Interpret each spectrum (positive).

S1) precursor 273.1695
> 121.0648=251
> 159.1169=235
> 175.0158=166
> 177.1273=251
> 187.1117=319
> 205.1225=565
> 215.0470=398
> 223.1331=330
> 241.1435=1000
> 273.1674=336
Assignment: Likely formula C14H24O5 ([M+H]+, ion C14H25O5+). Retention time: 15.9 min.
Fragment ions: 121.0648 = C8H9O+; 159.1169 = C12H15+; 177.1273 = C12H17O+ (C2H8O4 lost); 187.1117 = C13H15O+ (CH10O4 lost); 205.1225 = C13H17O2+ (CH8O3 lost); 223.1331 = C13H19O3+ (CH6O2 lost); 241.1435 = C13H21O4+ (CH4O lost); 273.1674 = C14H25O5+ (precursor)

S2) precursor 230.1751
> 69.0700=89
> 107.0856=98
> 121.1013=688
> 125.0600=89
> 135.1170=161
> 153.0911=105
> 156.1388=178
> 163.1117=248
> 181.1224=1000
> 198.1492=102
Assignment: Likely formula C12H20O3 ([M+NH4]+, ion C12H24NO3+). Retention time: 15.3 min.
Fragment ions: 69.0700 = C5H9+; 107.0856 = C8H11+; 125.0600 = C7H9O2+; 135.1170 = C10H15+ (C2H9NO3 lost); 153.0911 = C9H13O2+ (C3H11NO lost); 156.1388 = C9H18NO+ (C3H6O2 lost); 163.1117 = C11H15O+ (CH9NO2 lost); 181.1224 = C11H17O2+ (CH7NO lost); 198.1492 = C11H20NO2+ (CH4O lost)

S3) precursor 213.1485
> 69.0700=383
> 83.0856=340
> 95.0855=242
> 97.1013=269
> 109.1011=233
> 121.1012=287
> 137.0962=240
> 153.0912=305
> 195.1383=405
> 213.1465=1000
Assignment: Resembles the [M+H]+ spectrum of 5-Dodecanolide (CCCCCCCC1CCCC(=O)O1, m/z 199.1693); the precursor differs by +O -H2. Formula C12H20O3, [M+H]+. Treat the relationship as a lead only. Retention time: 15.4 min.
Fragment ions: 69.0700 = C5H9+; 83.0856 = C6H11+; 95.0855 = C7H11+; 97.1013 = C7H13+; 109.1011 = C8H13+; 137.0962 = C9H13O+ (C3H8O2 lost); 153.0912 = C9H13O2+ (C3H8O lost); 195.1383 = C12H19O2+ (H2O lost); 213.1465 = C12H21O3+ (precursor)

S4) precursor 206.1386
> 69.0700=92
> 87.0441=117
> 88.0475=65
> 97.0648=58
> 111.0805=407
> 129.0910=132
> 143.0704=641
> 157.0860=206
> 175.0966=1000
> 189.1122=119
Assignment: Likely formula C9H16O4 ([M+NH4]+, ion C9H20NO4+). Retention time: 15.5 min.
Chance of each structure for C9H16O4 [M+NH4]+: Dimethyl pimelate, COC(=O)CCCCCC(=O)OC (0.07); Azelaic acid, O=C(O)CCCCCCCC(=O)O (0.04); dimethyl 2-butylpropanedioate, CCCCC(C(=O)OC)C(=O)OC (0.03); something else (0.86)
Fragment ions: 69.0700 = C5H9+; 87.0441 = C4H7O2+; 97.0648 = C6H9O+; 111.0805 = C7H11O+ (C2H9NO3 lost); 129.0910 = C7H13O2+ (C2H7NO2 lost); 143.0704 = C7H11O3+ (C2H9NO lost); 157.0860 = C8H13O3+ (CH7NO lost); 175.0966 = C8H15O4+ (CH5N lost); 189.1122 = C9H17O4+ (NH3 lost)

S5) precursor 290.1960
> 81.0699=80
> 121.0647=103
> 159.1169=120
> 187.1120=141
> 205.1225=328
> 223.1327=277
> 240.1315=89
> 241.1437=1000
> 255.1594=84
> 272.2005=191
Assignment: Composition C14H28NO5+; not identified further. Retention time: 15.9 min.
Fragment ions: 81.0699 = C6H9+; 121.0647 = C8H9O+; 159.1169 = C12H15+; 187.1120 = C13H15O+; 205.1225 = C13H17O2+ (CH11NO3 lost); 223.1327 = C13H19O3+ (CH9NO2 lost); 241.1437 = C13H21O4+ (CH7NO lost); 255.1594 = C14H23O4+ (H2O + NH3 lost)

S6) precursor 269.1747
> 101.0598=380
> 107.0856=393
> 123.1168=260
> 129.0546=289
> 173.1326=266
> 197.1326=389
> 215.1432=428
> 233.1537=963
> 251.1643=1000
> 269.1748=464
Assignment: Composition C15H25O4+; not identified further. Retention time: 15.6 min.
Fragment ions: 101.0598 = C5H9O2+; 107.0856 = C8H11+; 123.1168 = C9H15+; 129.0546 = C6H9O3+; 173.1326 = C13H17+ (C2H8O4 lost); 197.1326 = C15H17+ (H8O4 lost); 215.1432 = C15H19O+ (3 H2O lost); 233.1537 = C15H21O2+ (2 H2O lost); 251.1643 = C15H23O3+ (H2O lost); 269.1748 = C15H25O4+ (precursor)

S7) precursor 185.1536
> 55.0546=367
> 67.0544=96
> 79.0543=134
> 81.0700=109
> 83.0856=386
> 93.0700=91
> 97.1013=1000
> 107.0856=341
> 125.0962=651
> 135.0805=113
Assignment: Likely formula C11H20O2 ([M+H]+, ion C11H21O2+). Retention time: 15.4 min.
Fragment ions: 55.0546 = C4H7+; 67.0544 = C5H7+; 79.0543 = C6H7+; 81.0700 = C6H9+; 83.0856 = C6H11+; 93.0700 = C7H9+ (C4H12O2 lost); 97.1013 = C7H13+ (C4H8O2 lost); 107.0856 = C8H11+ (C3H10O2 lost); 125.0962 = C8H13O+ (C3H8O lost)

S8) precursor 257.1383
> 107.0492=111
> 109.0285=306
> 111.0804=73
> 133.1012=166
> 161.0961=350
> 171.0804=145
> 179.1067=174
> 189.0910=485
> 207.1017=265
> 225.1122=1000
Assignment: Likely formula C13H20O5 ([M+H]+, ion C13H21O5+). Retention time: 15.7 min.
Fragment ions: 107.0492 = C7H7O+; 109.0285 = C6H5O2+; 111.0804 = C7H11O+; 133.1012 = C10H13+; 161.0961 = C11H13O+ (C2H8O4 lost); 171.0804 = C12H11O+ (CH10O4 lost); 179.1067 = C11H15O2+ (C2H6O3 lost); 189.0910 = C12H13O2+ (CH8O3 lost); 207.1017 = C12H15O3+ (CH6O2 lost); 225.1122 = C12H17O4+ (CH4O lost)

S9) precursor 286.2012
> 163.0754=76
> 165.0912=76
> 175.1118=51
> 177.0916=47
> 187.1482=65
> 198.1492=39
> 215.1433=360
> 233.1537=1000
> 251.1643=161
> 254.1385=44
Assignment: Likely formula C15H24O4 ([M+NH4]+, ion C15H28NO4+). Class: Prenol lipids. Retention time: 15.9 min.
Fragment ions: 175.1118 = C12H15O+; 187.1482 = C14H19+ (CH9NO4 lost); 215.1433 = C15H19O+ (H9NO3 lost); 233.1537 = C15H21O2+ (2 H2O + NH3 lost); 251.1643 = C15H23O3+ (H2O + NH3 lost)

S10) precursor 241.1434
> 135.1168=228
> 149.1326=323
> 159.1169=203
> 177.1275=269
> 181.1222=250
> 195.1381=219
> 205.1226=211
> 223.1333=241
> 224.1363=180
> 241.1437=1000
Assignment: Likely formula C13H20O4 ([M+H]+, ion C13H21O4+). Retention time: 15.4 min.
Fragment ions: 135.1168 = C10H15+; 149.1326 = C11H17+ (C2H4O4 lost); 159.1169 = C12H15+ (CH6O4 lost); 177.1275 = C12H17O+ (CH2O2 + H2O lost); 181.1222 = C11H17O2+ (C2H4O2 lost); 195.1381 = C12H19O2+ (CH2O2 lost); 205.1226 = C13H17O2+ (2 H2O lost); 223.1333 = C13H19O3+ (H2O lost); 241.1437 = C13H21O4+ (precursor)

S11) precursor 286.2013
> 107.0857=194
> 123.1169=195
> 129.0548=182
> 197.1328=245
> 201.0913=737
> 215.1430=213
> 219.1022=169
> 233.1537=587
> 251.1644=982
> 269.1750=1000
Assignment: Likely formula C15H24O4 ([M+NH4]+, ion C15H28NO4+). Retention time: 15.6 min.
Fragment ions: 107.0857 = C8H11+; 123.1169 = C9H15+; 129.0548 = C6H9O3+; 197.1328 = C15H17+ (H11NO4 lost); 215.1430 = C15H19O+ (H9NO3 lost); 233.1537 = C15H21O2+ (2 H2O + NH3 lost); 251.1644 = C15H23O3+ (H2O + NH3 lost); 269.1750 = C15H25O4+ (NH3 lost)

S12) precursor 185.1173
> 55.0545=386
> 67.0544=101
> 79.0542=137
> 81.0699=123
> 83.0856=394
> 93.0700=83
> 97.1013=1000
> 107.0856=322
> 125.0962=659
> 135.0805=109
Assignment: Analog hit: Azelaic acid | O=C(O)CCCCCCCC(=O)O | [M+H-H2O]+ | delta +14.0157 | +CH2. That gives C10H17O3+. Likely change: one more CH2 (methylated form or homolog). The scaffold is a hypothesis. Retention time: 15.5 min.
Fragment ions: 55.0545 = C4H7+; 67.0544 = C5H7+; 79.0542 = C6H7+; 81.0699 = C6H9+; 83.0856 = C6H11+; 93.0700 = C7H9+ (C3H8O3 lost); 97.1013 = C7H13+ (C3H4O3 lost); 107.0856 = C8H11+ (C2H6O3 lost); 125.0962 = C8H13O+ (C2H4O2 lost); 135.0805 = C9H11O+ (CH6O2 lost)

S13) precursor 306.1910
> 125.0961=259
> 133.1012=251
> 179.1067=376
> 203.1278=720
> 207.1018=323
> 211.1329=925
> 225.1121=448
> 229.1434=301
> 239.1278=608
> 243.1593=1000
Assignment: Likely formula C14H24O6 ([M+NH4]+, ion C14H28NO6+). Retention time: 15.9 min.
Fragment ions: 125.0961 = C8H13O+; 133.1012 = C10H13+; 179.1067 = C11H15O2+; 203.1278 = C10H19O4+; 207.1018 = C12H15O3+ (C2H13NO3 lost); 211.1329 = C12H19O3+ (C2H9NO3 lost); 225.1121 = C12H17O4+ (C2H11NO2 lost); 229.1434 = C12H21O4+ (C2H7NO2 lost); 239.1278 = C13H19O4+ (CH9NO2 lost); 243.1593 = C13H23O4+ (CH5NO2 lost)

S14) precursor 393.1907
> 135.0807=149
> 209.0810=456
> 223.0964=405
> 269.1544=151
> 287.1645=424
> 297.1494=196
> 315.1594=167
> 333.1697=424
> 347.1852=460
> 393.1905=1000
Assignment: Likely formula C21H28O7 ([M+H]+, ion C21H29O7+). Retention time: 15.4 min.
Fragment ions: 135.0807 = C9H11O+; 209.0810 = C11H13O4+; 223.0964 = C12H15O4+; 269.1544 = C18H21O2+; 287.1645 = C18H23O3+; 297.1494 = C19H21O3+ (C2H8O4 lost); 315.1594 = C19H23O4+ (C2H6O3 lost); 333.1697 = C19H25O5+ (C2H4O2 lost); 347.1852 = C20H27O5+ (CH2O2 lost); 393.1905 = C21H29O7+ (precursor)

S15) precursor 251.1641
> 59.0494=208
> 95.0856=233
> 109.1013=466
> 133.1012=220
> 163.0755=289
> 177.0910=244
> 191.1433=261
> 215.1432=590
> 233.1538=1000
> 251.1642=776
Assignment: Composition C15H23O3+; not identified further. May be an in-source fragment of S9. Retention time: 15.9 min.
Fragment ions: 59.0494 = C3H7O+; 95.0856 = C7H11+; 109.1013 = C8H13+; 133.1012 = C10H13+; 163.0755 = C10H11O2+ (C5H12O lost); 177.0910 = C11H13O2+ (C4H10O lost); 191.1433 = C13H19O+ (C2H4O2 lost); 215.1432 = C15H19O+ (2 H2O lost); 233.1538 = C15H21O2+ (H2O lost); 251.1642 = C15H23O3+ (precursor)

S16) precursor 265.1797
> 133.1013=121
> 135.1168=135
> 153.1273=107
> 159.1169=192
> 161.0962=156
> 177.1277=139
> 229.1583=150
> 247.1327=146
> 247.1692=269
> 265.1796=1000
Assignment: Composition C16H25O3+; not identified further. Retention time: 15.6 min.
Fragment ions: 133.1013 = C10H13+; 135.1168 = C10H15+; 153.1273 = C10H17O+; 159.1169 = C12H15+; 161.0962 = C11H13O+; 177.1277 = C12H17O+ (C4H8O2 lost); 229.1583 = C16H21O+ (2 H2O lost); 247.1692 = C16H23O2+ (H2O lost); 265.1796 = C16H25O3+ (precursor)

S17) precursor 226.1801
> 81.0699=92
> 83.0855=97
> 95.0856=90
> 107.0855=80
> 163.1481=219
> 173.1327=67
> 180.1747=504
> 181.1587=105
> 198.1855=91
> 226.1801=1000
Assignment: Composition C13H24NO2+; not identified further. Retention time: 15.6 min.
Fragment ions: 81.0699 = C6H9+; 83.0855 = C6H11+; 95.0856 = C7H11+; 107.0855 = C8H11+; 163.1481 = C12H19+ (CH5NO2 lost); 173.1327 = C13H17+ (2 H2O + NH3 lost); 180.1747 = C12H22N+ (CH2O2 lost); 181.1587 = C12H21O+ (CH3NO lost); 198.1855 = C12H24NO+ (CO lost); 226.1801 = C13H24NO2+ (precursor)

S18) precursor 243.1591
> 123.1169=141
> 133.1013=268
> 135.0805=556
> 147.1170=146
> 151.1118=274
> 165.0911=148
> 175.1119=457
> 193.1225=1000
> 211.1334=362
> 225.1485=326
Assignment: Likely formula C13H22O4 ([M+H]+, ion C13H23O4+). Retention time: 15.8 min.
Fragment ions: 123.1169 = C9H15+; 133.1013 = C10H13+; 147.1170 = C11H15+ (C2H8O4 lost); 151.1118 = C10H15O+ (C3H8O3 lost); 165.0911 = C10H13O2+ (C3H10O2 lost); 175.1119 = C12H15O+ (CH8O3 lost); 193.1225 = C12H17O2+ (CH6O2 lost); 211.1334 = C12H19O3+ (CH4O lost); 225.1485 = C13H21O3+ (H2O lost)

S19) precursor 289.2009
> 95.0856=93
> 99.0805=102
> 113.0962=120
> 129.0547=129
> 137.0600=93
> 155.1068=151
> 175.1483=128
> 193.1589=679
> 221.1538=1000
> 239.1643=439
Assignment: Likely formula C15H28O5 ([M+H]+, ion C15H29O5+). Retention time: 15.6 min.
Fragment ions: 95.0856 = C7H11+; 99.0805 = C6H11O+; 113.0962 = C7H13O+; 129.0547 = C6H9O3+; 137.0600 = C8H9O2+; 155.1068 = C9H15O2+; 175.1483 = C13H19+; 193.1589 = C13H21O+ (C2H8O4 lost); 221.1538 = C14H21O2+ (CH8O3 lost); 239.1643 = C14H23O3+ (CH6O2 lost)

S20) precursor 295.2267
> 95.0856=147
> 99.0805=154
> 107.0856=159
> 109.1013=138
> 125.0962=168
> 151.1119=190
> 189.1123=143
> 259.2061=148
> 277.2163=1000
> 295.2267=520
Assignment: Composition C18H31O3+; not identified further. Retention time: 15.8 min.
Fragment ions: 95.0856 = C7H11+; 99.0805 = C6H11O+; 107.0856 = C8H11+; 109.1013 = C8H13+; 125.0962 = C8H13O+; 151.1119 = C10H15O+; 259.2061 = C18H27O+ (2 H2O lost); 277.2163 = C18H29O2+ (H2O lost); 295.2267 = C18H31O3+ (precursor)

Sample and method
Listed for the study as a whole: Synechococcus, environmental samples
Mass spectrometer: Q Exactive HF
Preparation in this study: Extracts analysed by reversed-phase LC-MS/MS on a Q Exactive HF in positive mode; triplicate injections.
Run details: material: algae extract; method: positive mode LC-MS/MS, Q Exactive HF
Dataset: DOM Interlab-LCMS 2021 - Lab24
